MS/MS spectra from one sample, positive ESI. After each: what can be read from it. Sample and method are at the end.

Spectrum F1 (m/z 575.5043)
57.0706 = 300 <C4H9+>
67.0549 = 232 <C5H7+>
69.0706 = 128 <C5H9+>
71.0862 = 223 <C5H11+>
81.0704 = 378 <C6H9+>
83.0860 = 161 <C6H11+>
85.1018 = 138 <C6H13+>
95.0859 = 484 <C7H11+>
97.1017 = 133 <C7H13+>
109.1015 = 233 <C8H13+>
123.1168 = 189 <C9H15+>
137.1324 = 89 <C10H17+>
239.2365 = 78 <C16H31O+>
575.5029 = 999 <precursor>
Result: Likely formula C37H68O5 ([M+H-H2O]+, ion C37H67O4+). Likely class: Glycerolipids. Confidence 0.93. It comes off at 6.2 min.

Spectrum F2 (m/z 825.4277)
141.0181 = 41 <C6H5O4+>
175.1480 = 33
433.3115 = 49 <C30H41O2+>
439.3199 = 204 <C29H43O3+>
451.3206 = 252 <C30H43O3+>
469.3311 = 999 <C30H45O4+>
487.3422 = 81 <C30H47O5+>
663.3742 = 41 <C36H55O11+>
Result: Likely formula C42H64O16 ([M+H]+, ion C42H65O16+). Likely class: Prenol lipids. Confidence 0.94. It comes off at 6.2 min.

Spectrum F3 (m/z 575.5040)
57.0706 = 230 <C4H9+>
67.0549 = 184 <C5H7+>
69.0706 = 98 <C5H9+>
71.0863 = 217 <C5H11+>
81.0704 = 377 <C6H9+>
83.0860 = 156 <C6H11+>
85.1017 = 135 <C6H13+>
95.0860 = 383 <C7H11+>
97.1014 = 77 <C7H13+>
109.1014 = 190 <C8H13+>
123.1170 = 158 <C9H15+>
239.2371 = 138 <C16H31O+>
263.2374 = 86 <C18H31O+>
575.5030 = 999 <precursor>
Result: Likely formula C37H68O5 ([M+H-H2O]+, ion C37H67O4+). Confidence 0.93. It comes off at 6.1 min.

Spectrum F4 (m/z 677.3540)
95.0863 = 57 <C7H11+>
133.1012 = 51 <C10H13+>
175.1477 = 68 <C13H19+>
212.0065 = 50
247.1345 = 55
353.2458 = 119
419.2929 = 109 <C29H39O2+>
437.3044 = 110 <C29H41O3+>
455.3179 = 267
465.3017 = 200 <C30H41O4+>
483.3111 = 999 <C30H43O5+>
488.6822 = 50
501.3219 = 323 <C30H45O6+>
677.3570 = 162 <precursor>
Result: The ion is C36H53O12+. Confidence 0.99. It comes off at 6.2 min.

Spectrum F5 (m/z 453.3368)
149.1325 = 115 <C11H17+>
161.1325 = 99 <C12H17+>
175.1483 = 102 <C13H19+>
187.1482 = 137 <C14H19+>
189.1636 = 186 <C14H21+>
201.1637 = 259 <C15H21+>
203.1793 = 147 <C15H23+>
219.1741 = 118 <C15H23O+>
241.1950 = 104 <C18H25+>
389.3209 = 104 <C29H41+ (CH2O2 + H2O lost)>
395.2936 = 106 <C27H39O2+ (C3H6O lost)>
407.3313 = 498 <C29H43O+ (CH2O2 lost)>
435.3264 = 382 <C30H43O2+ (H2O lost)>
453.3376 = 999 <precursor>
Result: The ion is C30H45O3+. Likely class: Prenol lipids. May be an in-source fragment. Confidence 1.00. It comes off at 6.2 min.

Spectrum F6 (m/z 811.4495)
141.0183 = 166 <C6H5O4+>
163.0599 = 112 <C6H11O5+>
189.1640 = 79 <C14H21+>
203.1796 = 74 <C15H23+>
205.1586 = 116 <C14H21O+>
379.2993 = 76 <C27H39O+>
407.3313 = 69 <C29H43O+>
409.3469 = 139 <C29H45O+>
419.3307 = 269 <C30H43O+>
425.3420 = 74 <C29H45O2+>
437.3414 = 999 <C30H45O2+>
438.3439 = 209
455.3530 = 229 <C30H47O3+>
595.3616 = 69
Result: Likely formula C42H66O15 ([M+H]+, ion C42H67O15+). Confidence 0.78. It comes off at 6.1 min.
Candidates for C42H66O15 [M+H]+, with the chance of each: Azukisaponin III, CC1(C(=O)O)CCC2(C)CCC3(C)C(=CCC4C5(C)CCC(OC6OC(C(=O)O)C(O)C(O)C6OC6OC(CO)C(O)C(O)C6O)C(C)(CO)C5CCC43C)C2C1, p=12%; not listed, p=88%

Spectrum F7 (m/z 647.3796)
149.1327 = 212 <C11H17+>
163.1478 = 121 <C12H19+>
175.1484 = 148 <C13H19+>
177.1631 = 158 <C13H21+>
187.1481 = 232 <C14H19+>
189.1638 = 234 <C14H21+>
201.1637 = 239 <C15H21+>
215.1794 = 144 <C16H23+>
227.1792 = 110 <C17H23+>
389.3213 = 143 <C29H41+>
407.3317 = 245 <C29H43O+>
423.3253 = 255 <C29H43O2+>
435.3264 = 999 <C30H43O2+>
453.3425 = 281
Result: The ion is C36H55O10+. Confidence 0.97. It comes off at 6.1 min.

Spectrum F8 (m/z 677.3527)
187.1474 = 6
371.2577 = 21 <C24H35O3+>
419.2936 = 7
435.2896 = 9 <C29H39O3+>
437.3055 = 17 <C29H41O3+>
455.3157 = 127 <C29H43O4+>
465.3024 = 24
483.3105 = 176 <C30H43O5+>
501.3215 = 80 <C30H45O6+>
631.3416 = 8
659.3399 = 39 <C36H51O11+ (H2O lost)>
677.3517 = 999 <precursor>
Result: The ion is C36H53O12+. Confidence 0.99. It comes off at 6.1 min.

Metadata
Species: Sesbania emerus
Mass spectrometer: Orbitrap Fusion
Setting: botanical garden, adult live plants
Project: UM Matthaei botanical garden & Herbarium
